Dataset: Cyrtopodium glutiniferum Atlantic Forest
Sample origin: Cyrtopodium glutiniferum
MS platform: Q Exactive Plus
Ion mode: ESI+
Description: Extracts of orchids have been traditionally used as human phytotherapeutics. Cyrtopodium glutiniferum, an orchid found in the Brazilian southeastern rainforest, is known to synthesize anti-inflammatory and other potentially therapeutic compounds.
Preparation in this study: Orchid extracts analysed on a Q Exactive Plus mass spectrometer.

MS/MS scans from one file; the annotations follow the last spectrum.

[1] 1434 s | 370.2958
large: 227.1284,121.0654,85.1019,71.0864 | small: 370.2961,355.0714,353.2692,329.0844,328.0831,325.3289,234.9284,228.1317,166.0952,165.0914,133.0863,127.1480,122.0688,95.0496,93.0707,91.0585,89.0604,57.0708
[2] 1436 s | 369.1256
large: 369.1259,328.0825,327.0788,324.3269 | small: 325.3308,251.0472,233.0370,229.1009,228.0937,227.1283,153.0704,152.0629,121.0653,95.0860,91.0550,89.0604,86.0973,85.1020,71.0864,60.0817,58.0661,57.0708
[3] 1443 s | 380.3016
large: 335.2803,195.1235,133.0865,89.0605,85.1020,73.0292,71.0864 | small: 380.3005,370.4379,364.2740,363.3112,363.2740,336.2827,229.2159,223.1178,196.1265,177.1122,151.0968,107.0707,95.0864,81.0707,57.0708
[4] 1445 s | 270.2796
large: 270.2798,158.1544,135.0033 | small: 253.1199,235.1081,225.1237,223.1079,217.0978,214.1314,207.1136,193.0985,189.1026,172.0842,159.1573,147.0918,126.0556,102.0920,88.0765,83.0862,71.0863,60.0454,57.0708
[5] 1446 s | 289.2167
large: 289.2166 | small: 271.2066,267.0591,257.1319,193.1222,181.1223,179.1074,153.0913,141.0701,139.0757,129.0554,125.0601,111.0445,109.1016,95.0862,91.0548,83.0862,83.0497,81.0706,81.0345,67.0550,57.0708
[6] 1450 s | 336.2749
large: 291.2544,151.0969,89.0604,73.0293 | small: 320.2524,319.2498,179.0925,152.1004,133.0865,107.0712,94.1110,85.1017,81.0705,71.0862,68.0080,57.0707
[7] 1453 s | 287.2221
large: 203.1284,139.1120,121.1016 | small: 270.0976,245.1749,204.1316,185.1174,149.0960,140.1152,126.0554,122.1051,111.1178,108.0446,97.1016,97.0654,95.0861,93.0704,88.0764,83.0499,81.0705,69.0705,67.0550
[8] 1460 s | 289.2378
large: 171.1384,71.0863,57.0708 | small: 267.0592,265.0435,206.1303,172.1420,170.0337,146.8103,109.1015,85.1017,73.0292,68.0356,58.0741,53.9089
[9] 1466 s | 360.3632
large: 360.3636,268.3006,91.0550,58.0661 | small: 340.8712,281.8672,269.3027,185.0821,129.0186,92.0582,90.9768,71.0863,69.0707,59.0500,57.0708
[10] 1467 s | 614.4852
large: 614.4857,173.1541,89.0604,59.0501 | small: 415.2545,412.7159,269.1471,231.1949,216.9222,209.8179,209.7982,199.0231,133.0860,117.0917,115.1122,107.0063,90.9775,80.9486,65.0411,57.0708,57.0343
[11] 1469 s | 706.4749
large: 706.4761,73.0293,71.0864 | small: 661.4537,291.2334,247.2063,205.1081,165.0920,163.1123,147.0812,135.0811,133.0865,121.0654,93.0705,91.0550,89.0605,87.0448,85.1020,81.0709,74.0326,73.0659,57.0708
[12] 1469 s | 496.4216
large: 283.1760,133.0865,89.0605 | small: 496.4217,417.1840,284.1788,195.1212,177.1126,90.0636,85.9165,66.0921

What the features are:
1 (370.2958): Likely formula C21H36O4 ([M+NH4]+, ion C21H40NO4+). Likely class: Phenol ethers.
Chance of each structure for C21H36O4 [M+NH4]+: CCCCCCC(C)(C)c1ccc(OCCOCCOCCO)cc1: 0.30; something else: 0.70
Fragment ions: 370.2961 precursor; 227.1284 C12H19O4+; 165.0914 C10H13O2+; 121.0654 C8H9O+; 93.0707 C7H9+; 85.1019 C6H13+; 71.0864 C5H11+; 57.0708 C4H9+
2 (369.1256): Likely formula C21H21O4P ([M+H]+, ion C21H22O4P+). Likely class: Organic phosphoric acids and derivatives.
Fragment ions: 369.1259 precursor; 327.0788 C18H16O4P+; 251.0472 C12H12O4P+; 233.0370 C12H10O3P+; 153.0704 C12H9+; 121.0653 C8H9O+; 91.0550 C7H7+; 85.1020 C6H13+; 71.0864 C5H11+; 57.0708 C4H9+
3 (380.3016): Likely formula C19H38O6 ([M+NH4]+, ion C19H42NO6+). Likely class: Carboxylic acids and derivatives. (p = 0.97).
Chance of each structure for C19H38O6 [M+NH4]+: CCCCCCCCCCOCCOCCOCCOCCOC=O (in silico): 0.18; something else: 0.82
Fragment ions: 380.3005 precursor; 335.2803 C18H39O5+; 195.1235 C8H19O5+; 133.0865 C6H13O3+; 107.0707 C4H11O3+; 89.0605 C4H9O2+; 85.1020 C6H13+; 73.0292 C3H5O2+; 71.0864 C5H11+; 57.0708 C4H9+
4 (270.2796): Likely formula C17H35NO ([M+H]+, ion C17H36NO+).
Fragment ions: 270.2798 precursor; 158.1544 C9H20NO+; 102.0920 C5H12NO+; 71.0863 C5H11+; 60.0454 C2H6NO+; 57.0708 C4H9+
5 (289.2167): Composition C19H29O2+; not identified further.
Chance of each structure for C19H28O2 [M+H]+: CC12CCCC1C1CCC3CC(=O)C=C(O)C3(C)C1CC2: 0.14; something else: 0.86
Fragment ions: 289.2166 precursor; 271.2066 C19H27O+; 179.1074 C11H15O2+; 153.0913 C9H13O2+; 141.0701 C11H9+; 139.0757 C8H11O2+; 125.0601 C7H9O2+; 111.0445 C6H7O2+; 109.1016 C8H13+; 95.0862 C7H11+; 91.0548 C7H7+; 83.0862 C6H11+; 83.0497 C5H7O+; 81.0706 C6H9+; 81.0345 C5H5O+; 67.0550 C5H7+; 57.0708 C4H9+
6 (336.2749): Likely formula C17H34O5 ([M+NH4]+, ion C17H38NO5+). (p = 0.97).
Chance of each structure for C17H34O5 [M+NH4]+: CCCCCCCCCCOCCOCCOCCOC=O (in silico): 0.19; something else: 0.81
Fragment ions: 319.2498 C17H35O5+; 291.2544 C16H35O4+; 179.0925 C7H15O5+; 151.0969 C6H15O4+; 85.1017 C6H13+; 81.0705 C6H9+; 73.0293 C3H5O2+; 71.0862 C5H11+; 57.0707 C4H9+
7 (287.2221): Likely formula C16H30O4 ([M+H]+, ion C16H31O4+). Likely class: Fatty Acyls.
Chance of each structure for C16H30O4 [M+H]+: Diisopropyl sebacate, CC(C)OC(=O)CCCCCCCCC(=O)OC(C)C: 0.30; something else: 0.70
Fragment ions: 203.1284 C10H19O4+; 149.0960 C10H13O+; 139.1120 C9H15O+; 121.1016 C9H13+; 97.1016 C7H13+; 97.0654 C6H9O+; 81.0705 C6H9+; 69.0705 C5H9+
8 (289.2378): Likely formula C16H32O4 ([M+H]+, ion C16H33O4+). Likely class: Fatty Acyls. (p = 0.95).
Chance of each structure for C16H32O4 [M+H]+: 2-(2-butoxyethoxy)ethyl 2-ethylhexanoate, CCCCOCCOCCOC(=O)C(CC)CCCC: 0.51; something else: 0.49
Fragment ions: 171.1384 C10H19O2+; 109.1015 C8H13+; 85.1017 C6H13+; 73.0292 C3H5O2+; 71.0863 C5H11+; 57.0708 C4H9+
9 (360.3632): [M]+ of C25H46N: Cetalkonium, CCCCCCCCCCCCCCCC[N+](C)(C)Cc1ccccc1, or an isomer much like it. Likely class: Benzene and substituted derivatives. (p = 0.95).
Chance of each structure for C25H46N [M]+: Cetalkonium, CCCCCCCCCCCCCCCC[N+](C)(C)Cc1ccccc1: 0.95; something else: 0.05
Fragment ions: 360.3636 precursor; 268.3006 C18H38N+; 91.0550 C7H7+; 58.0661 C3H8N+
10 (614.4852): Likely formula C31H64O10 ([M+NH4]+, ion C31H68NO10+). Likely class: Organooxygen compounds.
Fragment ions: 614.4857 precursor; 173.1541 C10H21O2+; 133.0860 C6H13O3+; 117.0917 C6H13O2+; 115.1122 C7H15O+; 89.0604 C4H9O2+; 59.0501 C3H7O+; 57.0708 C4H9+
11 (706.4749): Likely formula C36H64O12 ([M+NH4]+, ion C36H68NO12+). (p = 0.93).
Chance of each structure for C36H64O12 [M+NH4]+: CCCCCCCCCc1ccc(OCCOCCOCCOCCOCCOCCOCCOCCOCCOCCOC=O)cc1 (in silico): 0.15; CCCCCCCCCc1ccc(OCCOCCOCCOCCOCCOCCOCCOCCOCCOCC(=O)OC)cc1: 0.08; CCCCCCCCCc1ccc(OCCOCCOCCOCCOCCOCCOCCOCCOCCOCCC(=O)O)cc1: 0.07; something else: 0.70
Fragment ions: 706.4761 precursor; 661.4537 C35H65O11+; 291.2334 C19H31O2+; 247.2063 C17H27O+; 147.0812 C10H11O+; 133.0865 C6H13O3+; 121.0654 C8H9O+; 89.0605 C4H9O2+; 87.0448 C4H7O2+; 85.1020 C6H13+; 73.0293 C3H5O2+; 71.0864 C5H11+; 57.0708 C4H9+
12 (496.4216): Likely formula C26H54O7 ([M+NH4]+, ion C26H58NO7+). Likely class: Organooxygen compounds. (p = 0.91).
Chance of each structure for C26H54O7 [M+NH4]+: 3,6,9,12,15,18-Hexaoxadotriacontan-1-ol, CCCCCCCCCCCCCCOCCOCCOCCOCCOCCOCCO: 0.30; CCCCCCCCCCCCC(C)OCCOCCOCCOCCOCCOCCO (in silico): 0.07; something else: 0.63
Fragment ions: 496.4217 precursor; 283.1760 C12H27O7+
